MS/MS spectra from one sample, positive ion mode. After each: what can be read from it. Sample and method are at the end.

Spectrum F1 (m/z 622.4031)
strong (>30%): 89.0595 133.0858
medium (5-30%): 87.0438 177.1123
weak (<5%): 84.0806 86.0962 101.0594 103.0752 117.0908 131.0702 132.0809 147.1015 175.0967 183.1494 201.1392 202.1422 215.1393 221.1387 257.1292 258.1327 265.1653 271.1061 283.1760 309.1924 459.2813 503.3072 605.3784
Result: Likely formula C27H56O14 ([M+NH4]+, ion C27H60NO14+). Class: Organooxygen compounds. Estimated probability 0.95. Elutes at 278 s.
Chance of each structure for C27H56O14 [M+NH4]+: COCCOCCOCCOCCOCCOCCOCCOCCOCCOCCOCCOCCOCCO (30%) | CC(O)COCCOCCOCCOCCOCCOCCOCCOCCOCCOCCOCCOCCO (in silico) (4%) | something else (66%)

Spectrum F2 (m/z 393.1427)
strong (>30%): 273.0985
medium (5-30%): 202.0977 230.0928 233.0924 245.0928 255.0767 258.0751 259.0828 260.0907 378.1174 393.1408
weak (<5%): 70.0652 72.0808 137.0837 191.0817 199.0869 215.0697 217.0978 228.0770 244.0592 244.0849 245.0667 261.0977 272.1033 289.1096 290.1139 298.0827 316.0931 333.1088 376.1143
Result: Likely formula C17H20N4O7 ([M+H]+, ion C17H21N4O7+). Class: Pteridines and derivatives. Estimated probability 0.98. Elutes at 278 s.
Chance of each structure for C17H20N4O7 [M+H]+: Cc1cc2nc3c(=O)[nH]c(=O)nc-3n(CC(O)C(O)C(O)CO)c2cc1CO (18%) | COc1cc2c(cc1C)nc1c(=O)[nH]c(=O)nc-1n2CC(O)C(O)C(O)CO (14%) | Cc1cc2n(CC(O)C(O)C(O)CO)c3[nH]c(=O)[nH]c(=O)c3nc-2c(=O)c1C (8%) | Cc1cc2c(cc1C)N(CC(O)C(O)C(O)CO)C1=NC(=O)[NH+]([O-])C(=O)C1=N2 (5%) | something else (55%)

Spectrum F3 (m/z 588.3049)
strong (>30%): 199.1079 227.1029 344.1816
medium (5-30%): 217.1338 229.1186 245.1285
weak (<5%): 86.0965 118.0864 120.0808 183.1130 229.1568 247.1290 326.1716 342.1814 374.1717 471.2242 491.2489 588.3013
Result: Likely formula C29H41N5O8 ([M+H]+, ion C29H42N5O8+). Class: Polypeptides. Estimated probability 0.99. Elutes at 291 s.
Chance of each structure for C29H41N5O8 [M+H]+: CC(C)C(NC(=O)C(CCC(=O)O)NC(=O)C1CCCN1C(=O)C(Cc1ccccc1)NC(=O)C1CCCN1)C(=O)O (in silico) (18%) | CC(C)C(NC(=O)C(CCC(=O)O)NC(=O)C1CCCN1C(=O)C1CCCN1C(=O)C(N)Cc1ccccc1)C(=O)O (in silico) (3%) | something else (79%)

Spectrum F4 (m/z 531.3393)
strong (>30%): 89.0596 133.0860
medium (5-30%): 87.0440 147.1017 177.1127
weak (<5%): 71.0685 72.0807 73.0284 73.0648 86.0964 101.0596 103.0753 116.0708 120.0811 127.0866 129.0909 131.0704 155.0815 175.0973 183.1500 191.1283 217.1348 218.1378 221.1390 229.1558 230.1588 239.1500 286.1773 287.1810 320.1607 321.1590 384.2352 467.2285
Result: Peaks explained: 177.1127 C8H17O4+, 147.1017 C7H15O3+, 89.0596 C4H9O2+, 87.0440 C4H7O2+. The ion is C24H51O12+. Class: Organooxygen compounds. Estimated probability 0.99. Elutes at 286 s.

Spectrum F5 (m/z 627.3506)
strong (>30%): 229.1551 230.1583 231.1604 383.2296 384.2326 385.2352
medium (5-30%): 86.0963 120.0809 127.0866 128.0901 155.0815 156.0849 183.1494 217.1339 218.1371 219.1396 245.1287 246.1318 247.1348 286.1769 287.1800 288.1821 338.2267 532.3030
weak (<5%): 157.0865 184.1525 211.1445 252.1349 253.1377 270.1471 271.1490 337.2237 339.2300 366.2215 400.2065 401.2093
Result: Likely formula C32H46N6O7 ([M+H]+, ion C32H47N6O7+). Class: Polypeptides. Estimated probability 1.00. Elutes at 285 s.
Chance of each structure for C32H46N6O7 [M+H]+: Isoleucine, L-prolyl-phenylalanyl-prolylglycyl-prolyl-, CCC(C)C(NC(=O)C1CCCN1C(=O)CNC(=O)C1CCCN1C(=O)C(Cc1ccccc1)NC(=O)C1CCCN1)C(=O)O (50%) | something else (50%)

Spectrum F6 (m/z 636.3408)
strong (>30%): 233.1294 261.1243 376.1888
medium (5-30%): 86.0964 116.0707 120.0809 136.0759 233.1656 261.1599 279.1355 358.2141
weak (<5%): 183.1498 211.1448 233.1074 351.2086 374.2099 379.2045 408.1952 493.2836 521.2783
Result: Likely formula C34H45N5O7 ([M+H]+, ion C34H46N5O7+). Estimated probability 1.00. Elutes at 287 s.
Chance of each structure for C34H45N5O7 [M+H]+: CC(C)CC(NC(=O)C(N)Cc1ccccc1)C(=O)N1CCCC1C(=O)NC(Cc1ccc(O)cc1)C(=O)N1CCCC1C(=O)O (in silico) (6%) | CCC(C)C(NC(=O)C(N)Cc1ccccc1)C(=O)N1CCCC1C(=O)NC(Cc1ccc(O)cc1)C(=O)N1CCCC1C(=O)O (in silico) (5%) | something else (89%)

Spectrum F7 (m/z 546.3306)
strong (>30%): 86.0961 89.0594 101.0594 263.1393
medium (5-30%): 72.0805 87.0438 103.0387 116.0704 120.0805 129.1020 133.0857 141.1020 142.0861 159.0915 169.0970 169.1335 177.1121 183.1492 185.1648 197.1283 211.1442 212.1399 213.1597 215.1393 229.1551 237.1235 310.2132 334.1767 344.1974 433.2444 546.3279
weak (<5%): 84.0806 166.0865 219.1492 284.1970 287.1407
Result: Peaks explained: 263.1393 C14H19N2O3+, 101.0594 C5H9O2+, 86.0961 C5H12N+. Likely formula C28H43N5O6 ([M+H]+, ion C28H44N5O6+). Class: Polypeptides. Estimated probability 0.98. Elutes at 287 s.

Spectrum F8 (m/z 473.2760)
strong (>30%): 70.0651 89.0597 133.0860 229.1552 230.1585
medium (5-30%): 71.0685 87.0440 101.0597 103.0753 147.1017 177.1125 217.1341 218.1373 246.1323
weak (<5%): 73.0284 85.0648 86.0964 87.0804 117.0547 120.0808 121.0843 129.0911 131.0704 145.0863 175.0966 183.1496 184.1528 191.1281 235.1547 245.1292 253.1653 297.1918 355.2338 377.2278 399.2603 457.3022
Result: Main product ions: 229.1552 C11H21N2O3+, 217.1341 C13H17N2O+, 147.1017 C7H15O3+, 103.0753 C5H11O2+, 87.0440 C4H7O2+, 70.0651 C4H8N+. The ion is C25H37N4O5+. Class: Polypeptides. Estimated probability 1.00. Elutes at 290 s.

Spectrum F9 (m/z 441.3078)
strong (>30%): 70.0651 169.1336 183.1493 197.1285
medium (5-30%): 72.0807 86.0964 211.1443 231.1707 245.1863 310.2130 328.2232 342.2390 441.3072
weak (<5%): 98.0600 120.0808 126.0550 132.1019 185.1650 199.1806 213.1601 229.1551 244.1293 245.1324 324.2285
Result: Likely formula C22H40N4O5 ([M+H]+, ion C22H41N4O5+). Estimated probability 1.00. Elutes at 286 s.

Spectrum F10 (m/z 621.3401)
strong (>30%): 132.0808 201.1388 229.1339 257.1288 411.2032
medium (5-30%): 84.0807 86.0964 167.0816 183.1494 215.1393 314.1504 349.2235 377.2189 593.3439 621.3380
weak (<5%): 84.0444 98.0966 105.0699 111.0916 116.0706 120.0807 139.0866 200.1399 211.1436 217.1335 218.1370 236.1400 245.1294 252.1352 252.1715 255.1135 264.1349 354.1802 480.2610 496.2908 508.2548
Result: Likely formula C33H44N6O6 ([M+H]+, ion C33H45N6O6+). Class: Carboxylic acids and derivatives. Estimated probability 0.97. Elutes at 281 s.

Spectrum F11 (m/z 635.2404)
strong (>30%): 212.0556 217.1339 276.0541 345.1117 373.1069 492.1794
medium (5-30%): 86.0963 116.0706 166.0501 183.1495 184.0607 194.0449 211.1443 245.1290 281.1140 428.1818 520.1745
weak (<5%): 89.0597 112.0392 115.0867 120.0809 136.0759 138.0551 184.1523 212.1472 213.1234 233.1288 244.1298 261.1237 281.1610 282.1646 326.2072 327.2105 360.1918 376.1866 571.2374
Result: Likely formula C29H38N4O10S ([M+H]+, ion C29H39N4O10S+). Estimated probability 0.95. Elutes at 286 s.

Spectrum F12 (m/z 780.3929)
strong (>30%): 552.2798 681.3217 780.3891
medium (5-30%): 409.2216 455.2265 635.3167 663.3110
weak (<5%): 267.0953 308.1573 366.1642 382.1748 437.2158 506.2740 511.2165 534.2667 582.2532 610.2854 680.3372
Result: Likely formula C37H55N7O10 ([M+Na]+, ion C37H55N7NaO10+). Class: Carboxylic acids and derivatives. Estimated probability 0.99. Elutes at 291 s.
Chance of each structure for C37H55N7O10 [M+Na]+: CC(NC(=O)C(N)C(C)C)C(=O)N1CCCC1C(=O)NC(Cc1ccccc1)C(=O)N1CCCC1C(=O)NC(CCC(=O)O)C(=O)NC(C(=O)O)C(C)C (in silico) (21%) | something else (79%)

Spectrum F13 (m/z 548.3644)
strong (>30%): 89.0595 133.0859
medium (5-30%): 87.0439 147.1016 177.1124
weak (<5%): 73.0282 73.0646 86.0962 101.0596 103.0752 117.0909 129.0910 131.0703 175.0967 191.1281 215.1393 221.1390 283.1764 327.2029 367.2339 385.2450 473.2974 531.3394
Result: Fragment formulas: 177.1124 C8H17O4+, 147.1016 C7H15O3+, 131.0703 C6H11O3+, 89.0595 C4H9O2+, 87.0439 C4H7O2+. Likely formula C24H50O12 ([M+NH4]+, ion C24H54NO12+). Class: Organooxygen compounds. Estimated probability 0.93. Elutes at 282 s.
Chance of each structure for C24H50O12 [M+NH4]+: CCOCCOCCOCCOCCOCCOCCOCCOCCOCCOCCOCCO (in silico) (13%) | something else (87%)

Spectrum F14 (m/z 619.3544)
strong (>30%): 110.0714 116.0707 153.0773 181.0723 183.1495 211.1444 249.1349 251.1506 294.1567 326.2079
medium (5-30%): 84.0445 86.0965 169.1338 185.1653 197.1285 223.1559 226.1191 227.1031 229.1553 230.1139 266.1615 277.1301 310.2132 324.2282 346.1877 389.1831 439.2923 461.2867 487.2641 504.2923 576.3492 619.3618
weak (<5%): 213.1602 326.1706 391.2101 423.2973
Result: Assigned ions: 294.1567 C13H20N5O3+, 183.1495 C10H19N2O+, 181.0723 C7H9N4O2+. Likely formula C29H46N8O7 ([M+H]+, ion C29H47N8O7+). Class: Polypeptides. Estimated probability 0.96. Elutes at 290 s.

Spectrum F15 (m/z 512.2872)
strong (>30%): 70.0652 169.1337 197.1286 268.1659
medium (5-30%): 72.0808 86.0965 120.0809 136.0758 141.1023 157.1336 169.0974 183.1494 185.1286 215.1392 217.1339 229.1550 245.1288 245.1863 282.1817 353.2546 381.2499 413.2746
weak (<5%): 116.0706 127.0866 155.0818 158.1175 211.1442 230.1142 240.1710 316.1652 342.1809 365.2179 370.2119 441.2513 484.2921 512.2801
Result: Likely formula C27H37N5O5 ([M+H]+, ion C27H38N5O5+). Class: Carboxylic acids and derivatives. Estimated probability 0.97. Elutes at 292 s.
Chance of each structure for C27H37N5O5 [M+H]+: CC1NC(=O)C(C(C)C)NC(=O)C2CCCN2C(=O)C(Cc2ccccc2)NC(=O)C2CCCN2C1=O (in silico) (15%) | something else (85%)

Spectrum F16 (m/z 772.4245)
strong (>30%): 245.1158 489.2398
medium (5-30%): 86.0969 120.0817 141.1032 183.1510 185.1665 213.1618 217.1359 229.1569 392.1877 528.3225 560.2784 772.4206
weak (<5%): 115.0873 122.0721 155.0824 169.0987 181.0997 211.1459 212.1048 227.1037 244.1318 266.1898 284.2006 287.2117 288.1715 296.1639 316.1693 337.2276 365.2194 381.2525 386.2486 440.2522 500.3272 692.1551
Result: Likely formula C38H57N7O10 ([M+H]+, ion C38H58N7O10+). Estimated probability 0.97. Elutes at 282 s.

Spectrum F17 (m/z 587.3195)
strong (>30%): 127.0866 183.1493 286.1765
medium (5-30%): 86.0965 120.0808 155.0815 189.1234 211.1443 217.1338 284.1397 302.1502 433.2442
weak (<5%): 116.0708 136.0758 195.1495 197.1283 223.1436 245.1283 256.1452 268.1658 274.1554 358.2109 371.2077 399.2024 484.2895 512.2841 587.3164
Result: Peaks explained: 286.1765 C13H24N3O4+, 211.1443 C11H19N2O2+, 183.1493 C10H19N2O+, 127.0866 C6H11N2O+. Likely formula C29H42N6O7 ([M+H]+, ion C29H43N6O7+). Class: Polypeptides. Estimated probability 1.00. Elutes at 281 s.
Chance of each structure for C29H42N6O7 [M+H]+: CC(C)CC(NC(=O)C1CCCN1C(=O)C(Cc1ccccc1)NC(=O)C1CCCN1C(=O)CN)C(=O)NCC(=O)O (in silico) (13%) | CCC(C)C(NC(=O)C1CCCN1C(=O)C(Cc1ccccc1)NC(=O)C1CCCN1C(=O)CN)C(=O)NCC(=O)O (in silico) (6%) | something else (81%)

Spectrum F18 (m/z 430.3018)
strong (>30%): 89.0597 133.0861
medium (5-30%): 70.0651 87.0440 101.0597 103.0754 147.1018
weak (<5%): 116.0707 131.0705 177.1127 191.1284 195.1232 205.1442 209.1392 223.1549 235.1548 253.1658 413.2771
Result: Likely formula C19H40O9 ([M+NH4]+, ion C19H44NO9+). Class: Organooxygen compounds. Estimated probability 0.97. Elutes at 284 s.

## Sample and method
Organism or sample type: Escherichia coli
Mass spectrometer: Orbitrap ID-X
Extract: XAD resin
Method: Orbitrap ID-X LC-MS/MS
Title: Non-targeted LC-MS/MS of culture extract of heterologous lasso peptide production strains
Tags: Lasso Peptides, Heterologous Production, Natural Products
